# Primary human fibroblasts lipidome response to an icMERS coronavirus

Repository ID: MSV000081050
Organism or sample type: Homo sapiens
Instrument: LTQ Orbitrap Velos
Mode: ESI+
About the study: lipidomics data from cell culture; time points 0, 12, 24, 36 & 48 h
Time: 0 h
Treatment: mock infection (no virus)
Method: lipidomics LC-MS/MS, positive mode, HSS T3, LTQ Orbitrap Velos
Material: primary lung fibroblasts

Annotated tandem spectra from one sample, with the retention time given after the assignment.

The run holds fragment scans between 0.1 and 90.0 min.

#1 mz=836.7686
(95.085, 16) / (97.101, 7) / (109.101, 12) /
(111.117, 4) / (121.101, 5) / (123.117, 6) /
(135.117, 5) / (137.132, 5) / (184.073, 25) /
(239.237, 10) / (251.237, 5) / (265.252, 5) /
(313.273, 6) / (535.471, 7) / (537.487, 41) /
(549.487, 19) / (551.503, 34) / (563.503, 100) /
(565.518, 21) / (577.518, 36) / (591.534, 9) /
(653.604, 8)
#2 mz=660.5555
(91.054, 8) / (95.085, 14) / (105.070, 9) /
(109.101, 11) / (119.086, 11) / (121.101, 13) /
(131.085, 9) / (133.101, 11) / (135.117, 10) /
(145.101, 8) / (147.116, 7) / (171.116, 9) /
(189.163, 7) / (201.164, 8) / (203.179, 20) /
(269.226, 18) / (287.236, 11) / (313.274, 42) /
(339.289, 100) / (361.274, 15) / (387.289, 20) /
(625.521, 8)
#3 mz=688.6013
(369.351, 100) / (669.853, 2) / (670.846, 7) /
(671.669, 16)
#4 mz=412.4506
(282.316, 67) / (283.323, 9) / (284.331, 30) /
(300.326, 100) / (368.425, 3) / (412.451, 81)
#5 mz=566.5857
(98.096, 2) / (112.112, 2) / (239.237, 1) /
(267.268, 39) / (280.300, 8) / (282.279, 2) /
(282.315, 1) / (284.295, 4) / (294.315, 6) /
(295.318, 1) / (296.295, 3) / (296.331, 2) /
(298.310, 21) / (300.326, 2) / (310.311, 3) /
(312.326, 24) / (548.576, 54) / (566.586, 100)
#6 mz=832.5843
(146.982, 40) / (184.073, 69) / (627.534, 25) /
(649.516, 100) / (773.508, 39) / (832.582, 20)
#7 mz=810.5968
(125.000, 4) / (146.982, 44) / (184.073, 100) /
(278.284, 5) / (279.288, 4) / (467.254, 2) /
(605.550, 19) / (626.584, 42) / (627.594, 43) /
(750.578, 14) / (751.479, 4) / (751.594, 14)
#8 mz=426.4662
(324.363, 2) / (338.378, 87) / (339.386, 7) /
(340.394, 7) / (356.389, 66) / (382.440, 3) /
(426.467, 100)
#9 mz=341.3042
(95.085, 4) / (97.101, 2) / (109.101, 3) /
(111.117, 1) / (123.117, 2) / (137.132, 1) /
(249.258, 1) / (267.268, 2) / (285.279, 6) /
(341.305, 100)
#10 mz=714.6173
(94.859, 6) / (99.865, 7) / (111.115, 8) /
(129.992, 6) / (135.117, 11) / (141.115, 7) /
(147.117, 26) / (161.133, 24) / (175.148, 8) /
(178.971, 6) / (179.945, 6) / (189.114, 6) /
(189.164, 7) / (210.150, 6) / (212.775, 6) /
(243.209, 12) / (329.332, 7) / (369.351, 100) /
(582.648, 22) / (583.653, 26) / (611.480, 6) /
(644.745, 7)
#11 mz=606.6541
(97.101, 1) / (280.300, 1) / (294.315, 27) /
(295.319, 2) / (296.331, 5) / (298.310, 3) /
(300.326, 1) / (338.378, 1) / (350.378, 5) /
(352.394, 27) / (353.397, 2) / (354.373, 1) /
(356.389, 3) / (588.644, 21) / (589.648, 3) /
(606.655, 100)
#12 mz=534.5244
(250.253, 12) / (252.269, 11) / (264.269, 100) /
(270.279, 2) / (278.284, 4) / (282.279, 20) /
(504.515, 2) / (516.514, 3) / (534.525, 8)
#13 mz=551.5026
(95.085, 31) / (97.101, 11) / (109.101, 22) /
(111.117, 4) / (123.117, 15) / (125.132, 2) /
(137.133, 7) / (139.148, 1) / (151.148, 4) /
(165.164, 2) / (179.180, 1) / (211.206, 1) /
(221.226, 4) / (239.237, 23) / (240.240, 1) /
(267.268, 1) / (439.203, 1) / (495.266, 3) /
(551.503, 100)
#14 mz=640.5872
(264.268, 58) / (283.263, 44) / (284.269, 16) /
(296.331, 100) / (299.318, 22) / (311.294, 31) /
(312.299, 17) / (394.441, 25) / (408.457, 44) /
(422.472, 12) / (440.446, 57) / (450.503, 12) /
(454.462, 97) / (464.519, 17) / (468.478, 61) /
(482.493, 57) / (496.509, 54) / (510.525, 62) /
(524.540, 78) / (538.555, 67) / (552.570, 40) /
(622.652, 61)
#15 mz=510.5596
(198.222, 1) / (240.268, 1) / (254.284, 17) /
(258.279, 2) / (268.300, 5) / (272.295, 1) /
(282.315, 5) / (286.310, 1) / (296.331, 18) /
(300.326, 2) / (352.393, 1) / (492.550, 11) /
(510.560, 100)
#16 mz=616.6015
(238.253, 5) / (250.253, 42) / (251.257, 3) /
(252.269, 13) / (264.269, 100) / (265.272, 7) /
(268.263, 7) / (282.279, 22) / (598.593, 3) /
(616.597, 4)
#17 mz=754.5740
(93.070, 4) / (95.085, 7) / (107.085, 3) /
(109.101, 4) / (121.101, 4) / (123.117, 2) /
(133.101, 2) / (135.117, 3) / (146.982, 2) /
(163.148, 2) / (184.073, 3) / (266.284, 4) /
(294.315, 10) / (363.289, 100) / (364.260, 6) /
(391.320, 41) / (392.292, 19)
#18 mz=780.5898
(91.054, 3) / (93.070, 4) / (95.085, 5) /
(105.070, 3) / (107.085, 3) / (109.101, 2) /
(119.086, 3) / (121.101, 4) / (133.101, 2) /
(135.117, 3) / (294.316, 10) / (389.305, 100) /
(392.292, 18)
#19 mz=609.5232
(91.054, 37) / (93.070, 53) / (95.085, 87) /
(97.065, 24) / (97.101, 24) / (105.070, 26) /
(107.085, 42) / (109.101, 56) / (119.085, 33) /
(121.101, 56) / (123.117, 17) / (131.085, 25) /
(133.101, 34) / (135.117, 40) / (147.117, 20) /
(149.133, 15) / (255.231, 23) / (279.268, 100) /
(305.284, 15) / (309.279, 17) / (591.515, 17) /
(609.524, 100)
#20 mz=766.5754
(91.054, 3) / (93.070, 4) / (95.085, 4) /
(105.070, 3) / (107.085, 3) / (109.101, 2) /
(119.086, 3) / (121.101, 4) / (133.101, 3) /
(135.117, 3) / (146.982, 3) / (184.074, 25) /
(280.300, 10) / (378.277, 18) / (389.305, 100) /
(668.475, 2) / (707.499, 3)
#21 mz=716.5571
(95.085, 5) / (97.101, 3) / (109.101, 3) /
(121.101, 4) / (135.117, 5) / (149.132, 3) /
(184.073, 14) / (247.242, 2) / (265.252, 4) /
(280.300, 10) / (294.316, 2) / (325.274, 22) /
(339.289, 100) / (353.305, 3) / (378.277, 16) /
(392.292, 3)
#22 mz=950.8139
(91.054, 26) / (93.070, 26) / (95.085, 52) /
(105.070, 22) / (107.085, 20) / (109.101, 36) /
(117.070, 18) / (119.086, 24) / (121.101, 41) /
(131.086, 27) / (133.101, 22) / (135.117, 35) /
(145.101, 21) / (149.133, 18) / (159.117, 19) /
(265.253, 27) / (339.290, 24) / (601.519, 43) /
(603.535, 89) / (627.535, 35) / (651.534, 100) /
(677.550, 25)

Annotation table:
1 (836.7686): Lipid: TG 49:1 (C52H98O6, [M+NH4]+). RT = 4270 s.
Peak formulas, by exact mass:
95.085 = C7H11+
97.101 = C7H13+
109.101 = C8H13+
121.101 = C9H13+
123.117 = C9H15+
135.117 = C10H15+
137.132 = C10H17+
239.237 = C16H31O+
251.237 = C17H31O+
265.252 = C18H33O+
313.273 = C19H37O3+
535.471 = C34H63O4+
537.487 = C34H65O4+
549.487 = C35H65O4+
551.503 = C35H67O4+
563.503 = C36H67O4+
565.518 = C36H69O4+
577.518 = C37H69O4+
591.534 = C38H71O4+
2 (660.5555): diacylglycerol; DG 38:5; C41H70O5; [M+NH4]+. RT = 3594 s.
Peak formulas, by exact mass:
91.054 = C7H7+
95.085 = C7H11+
105.070 = C8H9+
109.101 = C8H13+
119.086 = C9H11+
121.101 = C9H13+
131.085 = C10H11+
133.101 = C10H13+
135.117 = C10H15+
145.101 = C11H13+
147.116 = C11H15+
171.116 = C13H15+
189.163 = C14H21+
201.164 = C15H21+
203.179 = C15H23+
269.226 = C20H29+
287.236 = C20H31O+
313.274 = C19H37O3+
339.289 = C21H39O3+
361.274 = C23H37O3+
387.289 = C25H39O3+
625.521 = C41H69O4+ (H2O + NH3 lost)
3 (688.6013): Lipid: CE 20:5 (C47H74O2, [M+NH4]+). RT = 4301 s.
Peak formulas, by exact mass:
369.351 = C27H45+
4 (412.4506): Likely formula C27H58NO ([M]+, ion C27H58NO+). RT = 4030 s.
Peak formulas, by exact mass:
282.316 = C19H40N+
284.331 = C19H42N+
300.326 = C19H42NO+
412.451 = C27H58NO+ (precursor)
5 (566.5857): Likely formula C37H75NO2 ([M+H]+, ion C37H76NO2+). RT = 3794 s.
Peak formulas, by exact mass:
98.096 = C6H12N+
112.112 = C7H14N+
267.268 = C18H35O+
280.300 = C19H38N+
284.295 = C18H38NO+
294.315 = C20H40N+
296.295 = C19H38NO+
298.310 = C19H40NO+
300.326 = C19H42NO+
310.311 = C20H40NO+
312.326 = C20H42NO+
548.576 = C37H74NO+ (H2O lost)
566.586 = C37H76NO2+ (precursor)
6 (832.5843): Likely formula C46H84NO8P ([M+Na]+, ion C46H84NNaO8P+). Class: Glycerophospholipids. RT = 3431 s.
Peak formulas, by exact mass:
146.982 = C2H5NaO4P+
773.508 = C43H75NaO8P+ (C3H9N lost)
832.582 = C46H84NNaO8P+ (precursor)
7 (810.5968): Likely formula C46H84NO8P ([M+H]+, ion C46H85NO8P+). Class: Glycerophospholipids. Confidence 0.97. RT = 3878 s.
Peak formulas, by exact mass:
184.073 = C5H15NO4P+
278.284 = C19H36N+
605.550 = C39H73O4+
750.578 = C44H81NO6P+ (C2H4O2 lost)
8 (426.4662): Ion formula C28H60NO+; adduct and structure open. Class: Organonitrogen compounds. Confidence 0.98. RT = 4113 s.
Peak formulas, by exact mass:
338.378 = C23H48N+ (C5H12O lost)
340.394 = C23H50N+ (C5H10O lost)
356.389 = C23H50NO+ (C5H10 lost)
426.467 = C28H60NO+ (precursor)
9 (341.3042): Ion formula C21H41O3+; adduct and structure open. Class: Glycerolipids. RT = 3741 s.
Peak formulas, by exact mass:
95.085 = C7H11+
97.101 = C7H13+
109.101 = C8H13+
111.117 = C8H15+
123.117 = C9H15+
137.132 = C10H17+
249.258 = C18H33+ (C3H8O3 lost)
267.268 = C18H35O+ (C3H6O2 lost)
285.279 = C18H37O2+ (C3H4O lost)
341.305 = C21H41O3+ (precursor)
10 (714.6173): [M+NH4]+ of CE 22:6, C49H76O2 (rule-based lipid annotation). Double-bond position and branching are not determined. RT = 4316 s.
Peak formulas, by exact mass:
135.117 = C10H15+
147.117 = C11H15+
161.133 = C12H17+
175.148 = C13H19+
189.164 = C14H21+
210.150 = C12H20NO2+
369.351 = C27H45+
11 (606.6541): Best ion formula, uncertain: C41H84NO+. RT = 4343 s.
Peak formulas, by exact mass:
294.315 = C20H40N+
296.331 = C20H42N+
298.310 = C19H40NO+
338.378 = C23H48N+
350.378 = C24H48N+
352.394 = C24H50N+
356.389 = C23H50NO+
588.644 = C41H82N+ (H2O lost)
606.655 = C41H84NO+ (precursor)
Ranked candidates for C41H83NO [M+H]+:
CCCCCCCCC=CCCCCCCCC[N+](C)([O-])CCCCCCCCCCCCCCCCCCCCCC (in silico) 0.19
not listed 0.81
12 (534.5244): Cer 18:1;O2/17:0, C35H69NO3, [M+H-H2O]+; ceramide by its class-specific fragments. Double-bond positions are not determined. RT = 3479 s.
Peak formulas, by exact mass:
250.253 = C17H32N+
252.269 = C17H34N+
264.269 = C18H34N+
282.279 = C18H36NO+
534.525 = C35H68NO2+ (precursor)
13 (551.5026): Ion formula C35H67O4+; adduct and structure open. Confidence 1.00. RT = 3695 s.
Peak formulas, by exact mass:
95.085 = C7H11+
97.101 = C7H13+
109.101 = C8H13+
111.117 = C8H15+
123.117 = C9H15+
125.132 = C9H17+
137.133 = C10H17+
151.148 = C11H19+
165.164 = C12H21+
211.206 = C14H27O+
221.226 = C16H29+
239.237 = C16H31O+
551.503 = C35H67O4+ (precursor)
14 (640.5872): Ion formula C39H78NO5+; adduct and structure open. RT = 3836 s.
Peak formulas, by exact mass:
264.268 = C18H34N+
283.263 = C18H35O2+
296.331 = C20H42N+
311.294 = C20H39O2+
394.441 = C27H56N+
408.457 = C28H58N+
422.472 = C29H60N+
440.446 = C28H58NO2+
450.503 = C31H64N+
454.462 = C29H60NO2+
464.519 = C32H66N+
468.478 = C30H62NO2+
482.493 = C31H64NO2+
496.509 = C32H66NO2+
510.525 = C33H68NO2+
524.540 = C34H70NO2+
538.555 = C35H72NO2+
552.570 = C36H74NO2+ (C3H4O3 lost)
15 (510.5596): Likely formula C34H71NO ([M+H]+, ion C34H72NO+). Class: Organonitrogen compounds. RT = 3992 s.
Peak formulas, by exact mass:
254.284 = C17H36N+
258.279 = C16H36NO+
268.300 = C18H38N+
282.315 = C19H40N+
296.331 = C20H42N+
300.326 = C19H42NO+
352.393 = C24H50N+
492.550 = C34H70N+ (H2O lost)
510.560 = C34H72NO+ (precursor)
16 (616.6015): Lipid: Cer 41:2;O2 (C41H79NO3, [M+H-H2O]+). RT = 3793 s.
Peak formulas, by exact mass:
238.253 = C16H32N+
250.253 = C17H32N+
252.269 = C17H34N+
264.269 = C18H34N+
268.263 = C17H34NO+
282.279 = C18H36NO+
616.597 = C41H78NO2+ (precursor)
17 (754.5740): Ion formula C43H81NO7P+; adduct and structure open. Class: Glycerophospholipids. RT = 3648 s.
Peak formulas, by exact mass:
95.085 = C7H11+
109.101 = C8H13+
294.315 = C20H40N+
363.289 = C23H39O3+
364.260 = C18H39NO4P+
391.320 = C25H43O3+
392.292 = C20H43NO4P+
18 (780.5898): Ion formula C45H83NO7P+; adduct and structure open. Class: Glycerophospholipids. Confidence 1.00. RT = 3703 s.
Peak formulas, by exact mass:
95.085 = C7H11+
121.101 = C9H13+
294.316 = C20H40N+
389.305 = C25H41O3+
392.292 = C20H43NO4P+
19 (609.5232): Best ion formula, uncertain: C41H69O3+. This ion alone may not settle the call. Confidence 0.68. RT = 3409 s.
Peak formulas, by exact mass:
91.054 = C7H7+
93.070 = C7H9+
95.085 = C7H11+
97.065 = C6H9O+
97.101 = C7H13+
105.070 = C8H9+
107.085 = C8H11+
109.101 = C8H13+
119.085 = C9H11+
121.101 = C9H13+
123.117 = C9H15+
131.085 = C10H11+
133.101 = C10H13+
135.117 = C10H15+
147.117 = C11H15+
149.133 = C11H17+
255.231 = C16H31O2+
279.268 = C19H35O+
305.284 = C21H37O+
309.279 = C20H37O2+
591.515 = C41H67O2+ (H2O lost)
609.524 = C41H69O3+ (precursor)
20 (766.5754): Ion formula C44H81NO7P+; adduct and structure open. Class: Glycerophospholipids. RT = 3603 s.
Peak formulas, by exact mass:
95.085 = C7H11+
121.101 = C9H13+
184.074 = C5H15NO4P+
280.300 = C19H38N+
389.305 = C25H41O3+
21 (716.5571): Likely formula C40H78NO7P ([M+H]+, ion C40H79NO7P+). Class: Glycerophospholipids. RT = 3635 s.
Peak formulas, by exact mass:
95.085 = C7H11+
121.101 = C9H13+
135.117 = C10H15+
184.073 = C5H15NO4P+
280.300 = C19H38N+
325.274 = C20H37O3+
339.289 = C21H39O3+
378.277 = C19H41NO4P+
22 (950.8139): Lipid: TG 58:7 (C61H104O6, [M+NH4]+). RT = 4250 s.
Peak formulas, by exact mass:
91.054 = C7H7+
93.070 = C7H9+
95.085 = C7H11+
105.070 = C8H9+
107.085 = C8H11+
109.101 = C8H13+
117.070 = C9H9+
119.086 = C9H11+
121.101 = C9H13+
131.086 = C10H11+
133.101 = C10H13+
135.117 = C10H15+
145.101 = C11H13+
149.133 = C11H17+
159.117 = C12H15+
265.253 = C18H33O+
339.290 = C21H39O3+
601.519 = C39H69O4+
603.535 = C39H71O4+
627.535 = C41H71O4+
651.534 = C43H71O4+
677.550 = C45H73O4+
